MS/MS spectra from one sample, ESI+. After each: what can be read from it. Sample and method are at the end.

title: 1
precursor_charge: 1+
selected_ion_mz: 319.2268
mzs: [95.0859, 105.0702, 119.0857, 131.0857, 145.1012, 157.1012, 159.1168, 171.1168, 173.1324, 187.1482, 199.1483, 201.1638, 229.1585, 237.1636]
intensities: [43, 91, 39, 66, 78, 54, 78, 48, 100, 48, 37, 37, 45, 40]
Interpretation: Level 3: C20H30O3 | [M+H]+ | OCC1CC(C)C(=O)C(=O)C=C(C)CCC2C(C)=CC2CC1C or isomer The isomer 7-hydroxy-10-(hydroxymethyl)-4,8,11,15-tetramethylbicyclo[11.2.0]pentadeca-4,8,14-trien-6-one (CC1=CC(=O)C(O)C(C)=CC(CO)C(C)CC2C=C(C)C2CC1) fits about as well. Observed at 258 s.
Assigned peaks: 237.1636 C18H21+ loss of C2H10O3; 201.1638 C15H21+; 199.1483 C15H19+; 187.1482 C14H19+; 173.1324 C13H17+; 171.1168 C13H15+; 159.1168 C12H15+; 157.1012 C12H13+; 145.1012 C11H13+; 131.0857 C10H11+; 119.0857 C9H11+; 105.0702 C8H9+; 95.0859 C7H11+

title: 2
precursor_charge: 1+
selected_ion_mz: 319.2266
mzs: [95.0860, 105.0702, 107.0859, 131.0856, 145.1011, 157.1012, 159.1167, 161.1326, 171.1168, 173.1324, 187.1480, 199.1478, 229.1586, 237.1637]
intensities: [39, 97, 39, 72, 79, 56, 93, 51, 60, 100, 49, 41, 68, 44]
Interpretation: Level 3: C20H30O3 | [M+H]+ | C1(CO)(CO)CCCC2(C)C3CCC4CC3(CC4=C)CC(=O)C12 or isomer The isomer CC1=CC(=O)C(=O)C(C)CC(CO)C(C)CC2C=C(C)C2CC1 fits about as well. Observed at 321 s.
Assigned peaks: 237.1637 C18H21+ loss of C2H10O3; 187.1480 C14H19+; 173.1324 C13H17+; 171.1168 C13H15+; 159.1167 C12H15+; 157.1012 C12H13+; 145.1011 C11H13+; 131.0856 C10H11+; 107.0859 C8H11+; 105.0702 C8H9+; 95.0860 C7H11+

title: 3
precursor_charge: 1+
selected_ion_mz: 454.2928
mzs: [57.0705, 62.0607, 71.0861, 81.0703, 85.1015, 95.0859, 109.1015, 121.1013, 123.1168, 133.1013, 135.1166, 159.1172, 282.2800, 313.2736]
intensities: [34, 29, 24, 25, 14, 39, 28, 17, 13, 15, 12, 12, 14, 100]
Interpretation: lysophosphatidylethanolamine; LPE 16:0; C21H44NO7P; [M+H]+. Observed at 360 s.
Assigned peaks: 313.2736 C19H37O3+; 282.2800 C18H36NO+; 159.1172 C12H15+; 135.1166 C10H15+; 133.1013 C10H13+; 123.1168 C9H15+; 121.1013 C9H13+; 109.1015 C8H13+; 95.0859 C7H11+; 85.1015 C6H13+; 81.0703 C6H9+; 71.0861 C5H11+; 62.0607 C2H8NO+; 57.0705 C4H9+

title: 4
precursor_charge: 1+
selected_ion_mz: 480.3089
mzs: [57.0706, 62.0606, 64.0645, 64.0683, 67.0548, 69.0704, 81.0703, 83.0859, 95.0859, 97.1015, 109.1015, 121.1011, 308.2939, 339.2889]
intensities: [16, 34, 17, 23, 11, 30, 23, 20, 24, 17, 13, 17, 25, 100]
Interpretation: [M+H]+ of LPE 18:1, C23H46NO7P (rule-based lipid annotation). Observed at 370 s.
Assigned peaks: 339.2889 C21H39O3+; 121.1011 C9H13+; 109.1015 C8H13+; 97.1015 C7H13+; 95.0859 C7H11+; 83.0859 C6H11+; 81.0703 C6H9+; 69.0704 C5H9+; 67.0548 C5H7+; 62.0606 C2H8NO+; 57.0706 C4H9+

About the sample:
Organism or sample type: Euphorbiaceae
Acquired on: Q-Exactive Plus
Preparation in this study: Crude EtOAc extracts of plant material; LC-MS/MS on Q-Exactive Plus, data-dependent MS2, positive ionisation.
Method: Q-Exactive Plus, ddMS2, positive mode
Material: plant crude extract
Extract: ethyl acetate
Setting: New Caledonia
Title: New Caledonian Euphorbiaceae part2
